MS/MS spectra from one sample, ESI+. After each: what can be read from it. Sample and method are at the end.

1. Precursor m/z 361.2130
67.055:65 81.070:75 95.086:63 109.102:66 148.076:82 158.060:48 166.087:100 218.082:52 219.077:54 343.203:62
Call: Formula only (level 4): C20H28N2O4, [M+H]+. RT = 177 s.
Peak formulas, by exact mass: 343.203 C20H27N2O3+ loss of H2O | 219.077 C11H11N2O3+ loss of C9H18O | 218.082 C12H12NO3+ loss of C8H17NO | 166.087 C9H12NO2+ loss of C11H17NO2 | 158.060 C10H8NO+ | 148.076 C9H10NO+ | 109.102 C8H13+ | 95.086 C7H11+ | 81.070 C6H9+ | 67.055 C5H7+

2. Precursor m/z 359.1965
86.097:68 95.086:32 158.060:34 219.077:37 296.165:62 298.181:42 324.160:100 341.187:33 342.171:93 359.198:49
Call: Best formula C20H26N2O4 as [M+H]+; not identified further. RT = 178 s.
Peak formulas, by exact mass: 359.198 precursor | 342.171 C20H24NO4+ loss of NH3 | 341.187 C20H25N2O3+ loss of H2O | 324.160 C20H22NO3+ loss of H2O + NH3 | 298.181 C19H24NO2+ loss of CH3NO2 | 296.165 C19H22NO2+ loss of CH5NO2 | 219.077 C11H11N2O3+ loss of C9H16O | 158.060 C10H8NO+ | 95.086 C7H11+ | 86.097 C5H12N+

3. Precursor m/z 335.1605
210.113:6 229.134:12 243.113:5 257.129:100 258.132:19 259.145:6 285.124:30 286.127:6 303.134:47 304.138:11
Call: Likely formula C17H22N2O5 ([M+H]+, ion C17H23N2O5+). RT = 179 s.
Peak formulas, by exact mass: 303.134 C16H19N2O4+ loss of CH4O | 285.124 C16H17N2O3+ loss of CH6O2 | 259.145 C15H19N2O2+ loss of C2H4O3 | 257.129 C15H17N2O2+ loss of C2H6O3 | 243.113 C14H15N2O2+ loss of C3H8O3 | 229.134 C14H17N2O+ loss of C3H6O4 | 210.113 C11H16NO3+ loss of C6H7NO2

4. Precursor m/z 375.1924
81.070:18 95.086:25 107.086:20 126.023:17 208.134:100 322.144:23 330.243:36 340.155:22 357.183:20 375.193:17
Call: Composition C20H27N2O5+; not identified further. RT = 179 s.
Peak formulas, by exact mass: 375.193 precursor | 357.183 C20H25N2O4+ loss of H2O | 340.155 C20H22NO4+ loss of H2O + NH3 | 322.144 C20H20NO3+ loss of 2 H2O + NH3 | 208.134 C12H18NO2+ loss of C8H9NO3 | 107.086 C8H11+ | 95.086 C7H11+ | 81.070 C6H9+

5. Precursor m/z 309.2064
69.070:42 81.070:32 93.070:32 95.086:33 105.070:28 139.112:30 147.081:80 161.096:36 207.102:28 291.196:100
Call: Composition C18H29O4+; not identified further. RT = 180 s.
Peak formulas, by exact mass: 291.196 C18H27O3+ loss of H2O | 207.102 C12H15O3+ loss of C6H14O | 161.096 C11H13O+ loss of C7H16O3 | 147.081 C10H11O+ loss of C8H18O3 | 139.112 C9H15O+ loss of C9H14O3 | 105.070 C8H9+ | 95.086 C7H11+ | 93.070 C7H9+ | 81.070 C6H9+ | 69.070 C5H9+

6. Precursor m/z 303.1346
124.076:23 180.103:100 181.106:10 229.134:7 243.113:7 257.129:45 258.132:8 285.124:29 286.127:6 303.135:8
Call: Composition C16H19N2O4+; not identified further. RT = 181 s.
Peak formulas, by exact mass: 303.135 precursor | 285.124 C16H17N2O3+ loss of H2O | 257.129 C15H17N2O2+ loss of CH2O2 | 243.113 C14H15N2O2+ loss of C2H4O2 | 229.134 C14H17N2O+ loss of C2H2O3 | 180.103 C10H14NO2+ loss of C6H5NO2 | 124.076 C7H10NO+ loss of C9H9NO3

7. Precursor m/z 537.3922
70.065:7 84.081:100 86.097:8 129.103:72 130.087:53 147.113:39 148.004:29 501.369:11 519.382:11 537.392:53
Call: Likely formula C30H52N2O6 ([M+H]+, ion C30H53N2O6+). Likely class: Steroids and steroid derivatives. RT = 182 s.
Candidates for C30H52N2O6 [M+H]+, with the chance of each: Lys-bMCA, CC(CCC(=O)NC(CCCCN)C(=O)O)C1CCC2C3C(O)C(O)C4CC(O)CCC4(C)C3CCC12C (in silico), p=0.07 | Lys-CA, CC(CCC(=O)NC(CCCCN)C(=O)O)C1CCC2C3C(O)CC4CC(O)CCC4(C)C3CC(O)C12C, p=0.05 | something else, p=0.88
Peak formulas, by exact mass: 537.392 precursor | 519.382 C30H51N2O5+ loss of H2O | 501.369 C30H49N2O4+ loss of 2 H2O | 147.113 C6H15N2O2+ | 130.087 C6H12NO2+ | 129.103 C6H13N2O+ | 86.097 C5H12N+ | 84.081 C5H10N+ | 70.065 C4H8N+

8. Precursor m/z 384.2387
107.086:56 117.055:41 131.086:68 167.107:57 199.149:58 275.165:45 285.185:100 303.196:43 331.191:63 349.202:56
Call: Composition C20H34NO6+; not identified further. RT = 183 s.
Peak formulas, by exact mass: 349.202 C20H29O5+ loss of H2O + NH3 | 331.191 C20H27O4+ loss of 2 H2O + NH3 | 303.196 C19H27O3+ loss of CH7NO3 | 285.185 C19H25O2+ loss of CH9NO4 | 275.165 C17H23O3+ loss of C3H11NO3 | 199.149 C15H19+ loss of C5H15NO6 | 167.107 C10H15O2+ | 131.086 C10H11+ | 117.055 C5H9O3+ | 107.086 C8H11+

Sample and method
Species: Mus musculus
Instrument: Q Exactive
Material: feces
Project: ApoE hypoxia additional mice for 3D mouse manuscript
Keywords: bile acids, murine
